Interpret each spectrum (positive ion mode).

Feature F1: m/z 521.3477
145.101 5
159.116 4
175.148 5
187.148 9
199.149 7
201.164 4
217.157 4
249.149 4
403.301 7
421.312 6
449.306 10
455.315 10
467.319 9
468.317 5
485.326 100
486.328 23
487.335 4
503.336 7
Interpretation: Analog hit: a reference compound | CC1(C)CCC2(C(=O)OC3OC(CO)C(O)C(O)C3O)CCC3(C)C(=CCC4C5(C)CC(O)C(O)C(CO)(CO)C5CCC43C)C2C1O | [M+H]+ | delta -162.0528 | -C6H10O5. Formula C30H48O7, [M+H]+. The scaffold is a hypothesis. Eluted at 4.0 min.
Annotated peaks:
- 145.101 C11H13+
- 159.116 C12H15+
- 175.148 C13H19+
- 187.148 C14H19+
- 199.149 C15H19+
- 201.164 C15H21+
- 217.157 C15H21O+
- 249.149 C15H21O3+
- 403.301 C29H39O+
- 421.312 C22H45O7+
- 449.306 C30H41O3+
- 455.315 C29H43O4+
- 485.326 C30H45O5+

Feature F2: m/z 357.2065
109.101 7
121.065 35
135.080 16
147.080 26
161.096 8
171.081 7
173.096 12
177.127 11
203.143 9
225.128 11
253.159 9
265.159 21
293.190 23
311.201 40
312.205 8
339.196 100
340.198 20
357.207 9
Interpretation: Composition C22H29O4+; not identified further. Class: Steroids and steroid derivatives. Confidence 1.00. Eluted at 4.1 min.
Annotated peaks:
- 109.101 C8H13+
- 121.065 C8H9O+
- 135.080 C9H11O+
- 147.080 C10H11O+
- 161.096 C11H13O+
- 171.081 C12H11O+
- 173.096 C12H13O+
- 177.127 C12H17O+
- 203.143 C14H19O+
- 225.128 C16H17O+
- 253.159 C18H21O+
- 265.159 C19H21O+
- 293.190 C21H25O+
- 311.201 C21H27O2+
- 339.196 C22H27O3+
- 357.207 C22H29O4+ (precursor)

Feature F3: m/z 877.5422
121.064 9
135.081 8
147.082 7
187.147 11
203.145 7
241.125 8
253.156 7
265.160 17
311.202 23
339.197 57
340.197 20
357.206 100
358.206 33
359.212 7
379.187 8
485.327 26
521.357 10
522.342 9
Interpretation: No annotation. Eluted at 4.1 min.

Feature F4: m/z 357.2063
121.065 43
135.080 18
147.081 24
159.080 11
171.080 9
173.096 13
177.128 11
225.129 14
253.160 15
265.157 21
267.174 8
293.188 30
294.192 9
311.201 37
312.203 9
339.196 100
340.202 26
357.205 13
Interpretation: Composition C22H29O4+; not identified further. Confidence 1.00. Eluted at 4.1 min.
Annotated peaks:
- 121.065 C8H9O+
- 135.080 C9H11O+
- 147.081 C10H11O+
- 159.080 C11H11O+
- 171.080 C12H11O+
- 173.096 C12H13O+
- 177.128 C12H17O+
- 265.157 C19H21O+
- 267.174 C19H23O+
- 293.188 C21H25O+
- 311.201 C21H27O2+
- 339.196 C22H27O3+
- 357.205 C22H29O4+ (precursor)

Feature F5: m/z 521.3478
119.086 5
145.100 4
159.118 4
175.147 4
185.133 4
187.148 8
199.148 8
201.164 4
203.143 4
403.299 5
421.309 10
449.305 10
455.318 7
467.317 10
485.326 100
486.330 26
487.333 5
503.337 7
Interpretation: Composition C30H49O7+; not identified further. Confidence 1.00. Eluted at 4.0 min.
Annotated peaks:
- 119.086 C9H11+
- 145.100 C11H13+
- 185.133 C14H17+
- 187.148 C14H19+
- 199.148 C15H19+
- 203.143 C14H19O+
- 403.299 C29H39O+
- 421.309 C29H41O2+
- 449.305 C30H41O3+
- 467.317 C30H43O4+
- 485.326 C30H45O5+
- 503.337 C30H47O6+

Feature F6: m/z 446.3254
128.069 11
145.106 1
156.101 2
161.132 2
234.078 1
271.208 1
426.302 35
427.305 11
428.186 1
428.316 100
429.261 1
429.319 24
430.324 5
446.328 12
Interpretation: Composition C27H44NO4+; not identified further. Class: Steroids and steroid derivatives. Confidence 1.00. Eluted at 4.0 min.
Annotated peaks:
- 128.069 C6H10NO2+
- 428.316 C27H42NO3+
- 446.328 C27H44NO4+ (precursor)

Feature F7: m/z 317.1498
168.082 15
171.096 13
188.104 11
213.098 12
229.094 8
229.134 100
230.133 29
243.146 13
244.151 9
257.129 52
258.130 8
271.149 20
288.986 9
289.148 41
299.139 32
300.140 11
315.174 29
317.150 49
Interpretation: Ion C17H21N2O4+, likely [M+H]+ of C17H20N2O4; structure open. Confidence 0.93. Eluted at 4.0 min.
Annotated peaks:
- 213.098 C10H15NO4+•
- 229.134 C14H17N2O+
- 257.129 C15H17N2O2+
- 299.139 C17H19N2O3+
- 317.150 C17H21N2O4+ (precursor)

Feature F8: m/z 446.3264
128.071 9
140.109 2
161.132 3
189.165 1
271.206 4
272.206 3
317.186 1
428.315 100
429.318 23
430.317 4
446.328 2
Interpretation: Composition C27H44NO4+; not identified further. Confidence 1.00. Eluted at 4.1 min.
Annotated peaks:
- 128.071 C6H10NO2+
- 428.315 C27H42NO3+
- 446.328 C27H44NO4+ (precursor)

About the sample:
Organism: Homo sapiens
Mass spectrometer: maXis
Study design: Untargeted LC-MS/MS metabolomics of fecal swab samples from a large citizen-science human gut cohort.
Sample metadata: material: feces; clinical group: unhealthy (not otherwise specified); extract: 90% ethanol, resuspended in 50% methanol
Title: AmericanGut3K dataset
